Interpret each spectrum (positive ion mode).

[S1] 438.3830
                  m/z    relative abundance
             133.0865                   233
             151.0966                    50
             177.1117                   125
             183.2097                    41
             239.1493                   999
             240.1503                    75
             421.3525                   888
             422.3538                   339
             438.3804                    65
Likely formula C23H48O6 ([M+NH4]+, ion C23H52NO6+). Elutes at 407 s.
Annotated peaks: 151.0966 C6H15O4+ | 183.2097 C13H27+ | 239.1493 C10H23O6+ | 421.3525 C23H49O6+ (NH3 lost) | 438.3804 C23H52NO6+ (precursor)
Possible structures for C23H48O6 [M+NH4]+ (probability): 2-[2-[2-[2-(2-tridecoxyethoxy)ethoxy]ethoxy]ethoxy]ethanol, CCCCCCCCCCCCCOCCOCCOCCOCCOCCO, p=37% | CCCCCCCCCCC(C)COCCOCCOCCOCCOCCO (in silico), p=3% | other, p=60%

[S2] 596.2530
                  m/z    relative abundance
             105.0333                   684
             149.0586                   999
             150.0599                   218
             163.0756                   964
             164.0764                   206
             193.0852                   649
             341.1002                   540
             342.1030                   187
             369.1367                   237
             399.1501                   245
Composition C32H38NO10+; not identified further. Elutes at 385 s.
Annotated peaks: 105.0333 C7H5O+ | 149.0586 C9H9O2+ | 163.0756 C10H11O2+ | 193.0852 C11H13O3+ | 341.1002 C19H17O6+

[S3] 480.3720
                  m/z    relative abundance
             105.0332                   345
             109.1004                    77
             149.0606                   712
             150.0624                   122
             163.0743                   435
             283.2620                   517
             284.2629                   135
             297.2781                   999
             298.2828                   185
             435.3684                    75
Likely formula C28H46O5 ([M+NH4]+, ion C28H50NO5+). Elutes at 540 s.
Annotated peaks: 105.0332 C7H5O+ | 109.1004 C8H13+ | 149.0606 C9H9O2+ | 163.0743 C10H11O2+ | 283.2620 C18H35O2+ | 297.2781 C19H37O2+

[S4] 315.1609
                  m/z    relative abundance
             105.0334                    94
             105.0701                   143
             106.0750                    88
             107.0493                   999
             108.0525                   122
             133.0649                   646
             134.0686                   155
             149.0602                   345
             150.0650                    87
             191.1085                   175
Composition C19H23O4+; not identified further. Likely class: Diarylheptanoids. May be an in-source fragment. Elutes at 189 s.
Annotated peaks: 105.0334 C7H5O+ | 105.0701 C8H9+ | 107.0493 C7H7O+ | 133.0649 C9H9O+ | 149.0602 C9H9O2+

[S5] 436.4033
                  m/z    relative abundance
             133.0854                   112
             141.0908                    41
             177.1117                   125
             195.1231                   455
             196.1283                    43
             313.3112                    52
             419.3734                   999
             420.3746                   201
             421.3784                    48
Likely formula C24H50O5 ([M+NH4]+, ion C24H54NO5+). Likely class: Organooxygen compounds. Elutes at 483 s.
Annotated peaks: 141.0908 C8H13O2+ | 195.1231 C8H19O5+ | 419.3734 C24H51O5+ (NH3 lost)
Possible structures for C24H50O5 [M+NH4]+ (probability): 2-[2-[2-(2-hexadecoxyethoxy)ethoxy]ethoxy]ethanol, CCCCCCCCCCCCCCCCOCCOCCOCCOCCO, p=50% | other, p=50%

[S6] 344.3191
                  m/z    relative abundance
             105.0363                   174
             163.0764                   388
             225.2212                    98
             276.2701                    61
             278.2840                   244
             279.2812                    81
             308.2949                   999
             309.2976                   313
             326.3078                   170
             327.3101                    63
Likely formula C20H41NO3 ([M+H]+, ion C20H42NO3+). Elutes at 314 s.
Annotated peaks: 225.2212 C15H29O+ | 276.2701 C19H34N+ (CH8O3 lost) | 278.2840 C19H36N+ (CH6O3 lost) | 308.2949 C20H38NO+ (2 H2O lost)

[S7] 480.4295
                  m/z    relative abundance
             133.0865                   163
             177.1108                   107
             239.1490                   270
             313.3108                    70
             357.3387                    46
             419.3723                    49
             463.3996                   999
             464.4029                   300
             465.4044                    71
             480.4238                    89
Likely formula C26H54O6 ([M+NH4]+, ion C26H58NO6+). Likely class: Organooxygen compounds. Elutes at 482 s.
Annotated peaks: 239.1490 C10H23O6+ | 419.3723 C24H51O5+ (C2H7NO lost) | 463.3996 C26H55O6+ (NH3 lost) | 480.4238 C26H58NO6+ (precursor)
Possible structures for C26H54O6 [M+NH4]+ (probability): 2-[2-[2-[2-(2-hexadecoxyethoxy)ethoxy]ethoxy]ethoxy]ethanol, CCCCCCCCCCCCCCCCOCCOCCOCCOCCOCCO, p=48% | other, p=52%

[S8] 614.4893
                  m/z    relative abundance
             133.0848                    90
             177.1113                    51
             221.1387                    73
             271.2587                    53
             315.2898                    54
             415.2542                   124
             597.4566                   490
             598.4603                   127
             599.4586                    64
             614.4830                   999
Likely formula C31H64O10 ([M+NH4]+, ion C31H68NO10+). Likely class: Organooxygen compounds. Elutes at 403 s.
Annotated peaks: 133.0848 C6H13O3+ | 177.1113 C8H17O4+ | 221.1387 C10H21O5+ | 271.2587 C17H35O2+ | 315.2898 C19H39O3+ | 415.2542 C18H39O10+ | 597.4566 C31H65O10+ (NH3 lost) | 614.4830 C31H68NO10+ (precursor)
Possible structures for C31H64O10 [M+NH4]+ (probability): CCCCCCCCCCCCCOCCOCCOCCOCCOCCOCCOCCOCCOCCO, p=30% | CC(C)CCCCCCCCCCOCCOCCOCCOCCOCCOCCOCCOCCOCCO, p=7% | CCCCCCCCCCC(C)COCCOCCOCCOCCOCCOCCOCCOCCOCCO, p=6% | other, p=57%

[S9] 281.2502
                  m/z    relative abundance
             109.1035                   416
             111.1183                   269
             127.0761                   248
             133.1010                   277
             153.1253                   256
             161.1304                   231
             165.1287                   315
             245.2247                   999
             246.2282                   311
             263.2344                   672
Composition C18H33O2+; not identified further. Elutes at 450 s.
Annotated peaks: 127.0761 C7H11O2+ | 133.1010 C10H13+ | 153.1253 C10H17O+ | 245.2247 C18H29+ (2 H2O lost) | 263.2344 C18H31O+ (H2O lost)

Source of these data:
Sample origin: Homo sapiens
MS platform: maXis
Preparation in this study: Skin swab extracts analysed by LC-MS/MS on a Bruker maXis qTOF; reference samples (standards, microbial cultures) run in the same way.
Material: skin swab
Data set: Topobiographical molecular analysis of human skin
